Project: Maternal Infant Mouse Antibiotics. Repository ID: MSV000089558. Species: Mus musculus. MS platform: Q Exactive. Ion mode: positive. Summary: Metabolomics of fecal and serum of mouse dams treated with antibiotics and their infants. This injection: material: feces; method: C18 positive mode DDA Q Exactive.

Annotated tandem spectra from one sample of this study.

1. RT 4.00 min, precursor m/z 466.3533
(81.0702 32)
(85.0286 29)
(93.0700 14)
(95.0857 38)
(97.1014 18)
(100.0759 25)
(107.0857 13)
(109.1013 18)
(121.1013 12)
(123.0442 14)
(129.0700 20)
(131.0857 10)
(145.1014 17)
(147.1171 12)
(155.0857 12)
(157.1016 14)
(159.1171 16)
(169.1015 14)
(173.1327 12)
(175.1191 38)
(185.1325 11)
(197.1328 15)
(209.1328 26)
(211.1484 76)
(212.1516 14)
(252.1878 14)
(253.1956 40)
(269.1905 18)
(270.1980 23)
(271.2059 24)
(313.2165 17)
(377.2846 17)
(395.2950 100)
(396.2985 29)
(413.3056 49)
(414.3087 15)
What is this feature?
Composition C27H48NO5+; not identified further. Likely class: Steroids and steroid derivatives.

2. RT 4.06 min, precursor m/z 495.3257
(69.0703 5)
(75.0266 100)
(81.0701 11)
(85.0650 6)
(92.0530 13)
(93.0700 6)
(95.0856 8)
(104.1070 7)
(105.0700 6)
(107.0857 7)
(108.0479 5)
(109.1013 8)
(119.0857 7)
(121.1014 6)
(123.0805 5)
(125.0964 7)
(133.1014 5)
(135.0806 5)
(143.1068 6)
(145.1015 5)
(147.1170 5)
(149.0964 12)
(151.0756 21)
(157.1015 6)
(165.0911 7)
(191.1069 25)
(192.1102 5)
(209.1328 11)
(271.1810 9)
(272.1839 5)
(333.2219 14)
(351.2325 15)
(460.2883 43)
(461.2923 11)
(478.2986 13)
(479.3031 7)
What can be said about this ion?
Ion formula probably C27H47N2O4S+. Likely class: Steroids and steroid derivatives.

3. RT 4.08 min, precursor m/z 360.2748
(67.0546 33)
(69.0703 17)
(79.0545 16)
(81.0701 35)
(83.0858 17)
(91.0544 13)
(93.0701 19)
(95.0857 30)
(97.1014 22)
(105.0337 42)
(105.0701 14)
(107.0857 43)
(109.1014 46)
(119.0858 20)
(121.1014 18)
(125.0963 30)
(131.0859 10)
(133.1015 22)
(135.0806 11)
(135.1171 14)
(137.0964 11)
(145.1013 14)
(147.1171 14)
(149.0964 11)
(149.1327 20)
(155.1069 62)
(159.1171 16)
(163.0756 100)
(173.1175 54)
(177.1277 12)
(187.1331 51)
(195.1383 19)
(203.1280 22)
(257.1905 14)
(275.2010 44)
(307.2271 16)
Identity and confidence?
Fragment formulas: 275.2010 C18H27O2+, 187.1331 C10H19O3+, 173.1175 C9H17O3+, 163.0756 C10H11O2+, 155.1069 C9H15O2+, 109.1014 C8H13+. Composition C19H38NO5+; not identified further. Likely class: Fatty Acyls.

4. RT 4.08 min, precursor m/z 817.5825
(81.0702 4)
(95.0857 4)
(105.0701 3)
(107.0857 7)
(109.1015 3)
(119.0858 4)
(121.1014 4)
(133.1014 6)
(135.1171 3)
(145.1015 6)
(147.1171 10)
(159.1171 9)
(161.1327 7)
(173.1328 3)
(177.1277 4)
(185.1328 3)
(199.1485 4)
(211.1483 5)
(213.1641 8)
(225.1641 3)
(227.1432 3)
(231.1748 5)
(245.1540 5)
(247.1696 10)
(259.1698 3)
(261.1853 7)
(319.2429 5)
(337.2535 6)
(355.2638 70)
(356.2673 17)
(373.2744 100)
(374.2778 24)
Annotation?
Composition C48H81O10+; not identified further. Likely class: Steroids and steroid derivatives.
Structure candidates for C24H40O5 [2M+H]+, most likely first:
- cholic acid, CC(CCC(=O)O)C1CCC2C3C(O)CC4CC(O)CCC4(C)C3CC(O)C12C, p=0.30
- none of these, p=0.70

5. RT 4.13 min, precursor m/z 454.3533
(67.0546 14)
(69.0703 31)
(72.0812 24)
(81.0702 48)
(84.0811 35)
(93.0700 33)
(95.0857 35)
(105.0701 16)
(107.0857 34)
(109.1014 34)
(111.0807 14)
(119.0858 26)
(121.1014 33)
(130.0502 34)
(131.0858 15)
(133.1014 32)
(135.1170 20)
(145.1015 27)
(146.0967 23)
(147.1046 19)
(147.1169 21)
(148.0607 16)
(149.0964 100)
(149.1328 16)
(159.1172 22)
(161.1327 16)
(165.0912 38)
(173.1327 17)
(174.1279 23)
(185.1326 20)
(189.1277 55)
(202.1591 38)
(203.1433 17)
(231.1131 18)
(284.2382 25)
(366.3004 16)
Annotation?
Assigned ions: 189.1277 C13H17O+, 149.0964 C10H13O+. Formula only (level 4): ion C26H48NO5+; adduct uncertain.
